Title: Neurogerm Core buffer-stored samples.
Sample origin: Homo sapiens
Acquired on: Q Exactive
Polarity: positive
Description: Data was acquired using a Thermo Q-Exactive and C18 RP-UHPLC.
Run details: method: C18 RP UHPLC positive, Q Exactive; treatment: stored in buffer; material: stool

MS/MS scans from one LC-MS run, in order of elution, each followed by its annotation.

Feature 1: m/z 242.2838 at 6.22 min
57.070:28(C4H9+) 71.086:23(C5H11+) 81.070:8 85.101:13(C6H13+) 95.085:14 109.101:8 165.163:5 183.174:3 200.201:3 242.284:100(C16H36N+ (precursor))
Interpretation: Ion formula C16H36N+; adduct and structure open. Class: Organonitrogen compounds.

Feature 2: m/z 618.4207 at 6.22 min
57.070:28(C4H9+) 69.070:9(C5H9+) 87.044:36(C4H7O2+) 89.060:100(C4H9O2+) 121.065:12(C8H9O+) 133.086:50(C6H13O3+) 147.081:13(C10H11O+) 161.096:8 177.112:12(C8H17O4+) 275.199:15(C18H27O2+)
Interpretation: Level 3: related to the [M+NH4]+ ion of Nonoxynol-9, CCCCCCCCCc1ccc(OCCOCCOCCOCCOCCOCCOCCOCCOCCO)cc1, with -CH4 (-16.0313 Da). So [M+NH4]+ of C32H56O10. The formula is firmer than the structure.

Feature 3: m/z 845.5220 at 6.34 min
57.070:11(C4H9+) 89.060:15(C4H9O2+) 111.042:15(C4H8NaO2+) 155.068:17(C6H12NaO3+) 199.094:20(C8H16NaO4+) 242.284:19 271.150:11(C12H24NaO5+) 287.147:15(C12H24NaO6+) 331.172:12(C14H28NaO7+) 845.525:100(C42H78NaO15+ (precursor))
Interpretation: Likely formula C42H78O15 ([M+Na]+, ion C42H78NaO15+).
Chance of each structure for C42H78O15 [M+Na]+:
- Triton X-100.14, CC(C)(C)CC(C)(C)c1ccc(OCCOCCOCCOCCOCCOCCOCCOCCOCCOCCOCCOCCOCCOCCO)cc1 (0.41)
- CCCCCCCCc1ccc(OCCOCCOCCOCCOCCOCCOCCOCCOCCOCCOCCOCCOCCOCCO)cc1 (0.16)
- something else (0.43)

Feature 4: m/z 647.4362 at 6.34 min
57.070:46(C4H9+) 87.044:23(C4H7O2+) 89.060:100(C4H9O2+) 121.065:22(C8H9O+) 133.086:55(C6H13O3+) 147.080:12(C10H11O+) 165.091:11(C10H13O2+) 177.112:12(C8H17O4+) 233.190:22(C16H25O+) 277.216:27(C18H29O2+)
Interpretation: Ion formula C34H63O11+; adduct and structure open. Class: Benzene and substituted derivatives.

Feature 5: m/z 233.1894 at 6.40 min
57.070:56(C4H9+) 107.086:7(C8H11+) 118.078:13(C9H10+•) 121.065:6(C8H9O+) 135.080:8(C9H11O+ (loss of C7H14)) 135.117:8(C10H15+ (loss of C6H10O)) 150.068:14 159.117:10(C12H15+ (loss of C4H10O)) 177.127:12(C12H17O+ (loss of C4H8)) 233.190:100(C16H25O+ (precursor))
Interpretation: Ion formula C16H25O+; adduct and structure open.

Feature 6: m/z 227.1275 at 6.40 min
89.060:29(C4H9O2+) 91.054:7(C7H7+) 93.070:28(C7H9+) 95.049:10(C6H7O+) 103.054:4(C8H7+) 121.065:100(C8H9O+) 122.068:5 165.091:14(C10H13O2+ (loss of C2H6O2))
Interpretation: Ion formula C12H19O4+; adduct and structure open. Class: Phenol ethers.

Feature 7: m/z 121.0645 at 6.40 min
77.039:4(C6H5+ (loss of C2H4O)) 91.054:24(C7H7+ (loss of CH2O)) 93.070:46(C7H9+ (loss of CO)) 95.049:59(C6H7O+ (loss of C2H2)) 103.054:22(C8H7+ (loss of H2O)) 105.045:8 121.065:100(C8H9O+ (precursor))
Interpretation: Ion formula C8H9O+; adduct and structure open. Class: Benzene and substituted derivatives. May be an in-source fragment.

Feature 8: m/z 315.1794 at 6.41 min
89.060:54(C4H9O2+) 91.054:5(C7H7+) 93.070:20(C7H9+) 95.049:5(C6H7O+) 121.065:100(C8H9O+) 133.086:20(C6H13O3+) 147.080:5(C10H11O+) 165.091:27(C10H13O2+) 209.117:5(C12H17O3+)
Interpretation: Ion formula C16H27O6+; adduct and structure open. Class: Phenol ethers. May be an in-source fragment.

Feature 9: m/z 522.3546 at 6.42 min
60.081:5(C3H10N+) 86.097:19(C5H12N+) 104.107:89(C5H14NO+) 125.000:7(C2H6O4P+) 184.073:100(C5H15NO4P+) 504.345:5(C26H51NO6P+ (loss of H2O)) 522.356:11(C26H53NO7P+ (precursor))
Interpretation: [M+H]+ of LPC 18:1, C26H52NO7P (rule-based lipid annotation).

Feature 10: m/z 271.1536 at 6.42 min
89.060:47(C4H9O2+) 90.055:19 91.054:5(C7H7+) 93.070:20(C7H9+) 95.049:6(C6H7O+) 121.065:100(C8H9O+) 133.086:14(C6H13O3+) 147.080:5(C10H11O+) 165.091:28(C10H13O2+) 271.154:4(C14H23O5+ (precursor))
Interpretation: Ion formula C14H23O5+; adduct and structure open. Class: Phenol ethers. May be an in-source fragment.

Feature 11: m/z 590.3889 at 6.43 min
57.070:35(C4H9+) 87.044:41(C4H7O2+) 89.060:36(C4H9O2+) 103.039:100(C4H7O3+) 121.065:21(C8H9O+) 131.070:15(C6H11O3+) 133.086:24(C6H13O3+) 165.091:14(C10H13O2+) 233.190:15(C16H25O+) 277.216:21(C18H29O2+)
Interpretation: Likely formula C30H52O10 ([M+NH4]+, ion C30H56NO10+). Class: Benzene and substituted derivatives.
Chance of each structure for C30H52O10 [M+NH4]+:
- CC(C)(C)CC(C)(C)c1ccc(OCCOCCOCCOCCOCCOCCOCCOCC(=O)O)cc1 (in silico) (0.18)
- CCCCCCCCc1ccc(OCCOCCOCCOCCOCCOCCOCCOCC(=O)O)cc1 (0.07)
- something else (0.75)

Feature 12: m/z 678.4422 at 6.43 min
57.070:55(C4H9+) 87.044:48(C4H7O2+) 89.060:96(C4H9O2+) 103.039:100(C4H7O3+) 121.065:28(C8H9O+) 133.086:64(C6H13O3+) 147.080:16(C10H11O+) 177.112:18(C8H17O4+) 233.190:23(C16H25O+) 277.216:34(C18H29O2+)
Interpretation: Likely formula C34H60O12 ([M+NH4]+, ion C34H64NO12+).
Chance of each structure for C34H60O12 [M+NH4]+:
- CC(C)(C)CC(C)(C)c1ccc(OCCOCCOCCOCCOCCOCCOCCOCCOCCOCC(=O)O)cc1 (in silico) (0.13)
- CCCCCCCCc1ccc(OCCOCCOCCOCCOCCOCCOCCOCCOCCOCC(=O)O)cc1 (0.09)
- something else (0.78)

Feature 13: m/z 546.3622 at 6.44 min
57.070:34(C4H9+) 87.044:37(C4H7O2+) 89.060:36(C4H9O2+) 103.039:100(C4H7O3+) 121.065:25(C8H9O+) 131.070:15(C6H11O3+) 133.086:23(C6H13O3+) 165.091:19(C10H13O2+) 233.190:14(C16H25O+) 277.216:18(C18H29O2+)
Interpretation: Likely formula C28H48O9 ([M+NH4]+, ion C28H52NO9+). Class: Benzene and substituted derivatives.
Chance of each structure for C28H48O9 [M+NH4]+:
- CC(C)(C)CC(C)(C)c1ccc(OCCOCCOCCOCCOCCOCCOCC(=O)O)cc1 (in silico) (0.22)
- CCCCCCCCc1ccc(OCCOCCOCCOCCOCCOCCOCC(=O)O)cc1 (0.06)
- something else (0.72)

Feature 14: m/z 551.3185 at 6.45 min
57.070:3(C4H9+) 71.086:4(C5H11+) 73.029:4(C3H5O2+) 85.101:3(C6H13+) 87.044:3(C4H7O2+) 89.060:12(C4H9O2+) 102.068:3 121.065:3(C8H9O+) 133.086:6(C6H13O3+) 551.319:100(C28H48NaO9+ (precursor))
Interpretation: Likely formula C28H48O9 ([M+Na]+, ion C28H48NaO9+). Another ion of the same compound would help confirm this.

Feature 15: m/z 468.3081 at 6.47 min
57.070:11(C4H9+) 62.060:22(C2H8NO+) 71.086:9(C5H11+) 85.101:6(C6H13+) 89.060:5(C4H9O2+) 95.085:6(C7H11+) 155.010:8(C3H8O5P+) 296.294:10(C19H38NO+) 327.289:100(C20H39O3+) 328.292:9
Interpretation: Level 3: LPE 17:0 | C22H46NO7P | [M+H]+. Branching and the place of the chain on the backbone are not determined.

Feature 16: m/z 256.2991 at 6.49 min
57.070:29(C4H9+) 71.086:22(C5H11+) 85.101:14(C6H13+) 89.060:2 256.300:100(C17H38N+ (precursor))
Interpretation: Ion formula C17H38N+; adduct and structure open. Class: Organonitrogen compounds.

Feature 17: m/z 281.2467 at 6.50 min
55.055:37(C4H7+) 69.070:100(C5H9+) 81.070:51(C6H9+) 83.086:88(C6H11+) 95.086:54(C7H11+) 97.101:100(C7H13+) 109.101:38(C8H13+) 111.117:44(C8H15+) 245.226:65(C18H29+ (loss of 2 H2O)) 263.237:39(C18H31O+ (loss of H2O))
Interpretation: Ion formula C18H33O2+; adduct and structure open. Class: Fatty Acyls.

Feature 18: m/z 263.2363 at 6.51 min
57.070:29(C4H9+) 67.055:35(C5H7+) 81.070:64(C6H9+) 95.085:74(C7H11+) 109.101:49(C8H13+) 121.101:24(C9H13+) 123.117:25(C9H15+) 133.101:24(C10H13+) 245.226:74(C18H29+ (loss of H2O)) 263.237:100(C18H31O+ (precursor))
Interpretation: Ion formula C18H31O+; adduct and structure open. Class: Fatty Acyls.

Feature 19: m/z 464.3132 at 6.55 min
57.070:27(C4H9+) 81.070:11(C6H9+) 89.060:27 292.299:100(C20H38N+) 293.303:11 310.310:72(C20H40NO+) 360.043:24 378.054:41 446.303:32(C23H45NO5P+ (loss of H2O)) 464.316:37(C23H47NO6P+ (precursor))
Interpretation: [M+H]+ of LPE O-18:2, C23H46NO6P.

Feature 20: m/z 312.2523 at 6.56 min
55.055:32(C4H7+) 57.070:23(C4H9+) 69.070:26(C5H9+) 83.086:23(C6H11+) 90.055:24(C3H8NO2+) 97.101:15(C7H13+) 124.112:25(C8H14N+) 142.159:64(C9H20N+) 183.102:25(C10H15O3+) 294.242:100(C18H32NO2+ (loss of H2O))
Interpretation: Ion formula C18H34NO3+; adduct and structure open.
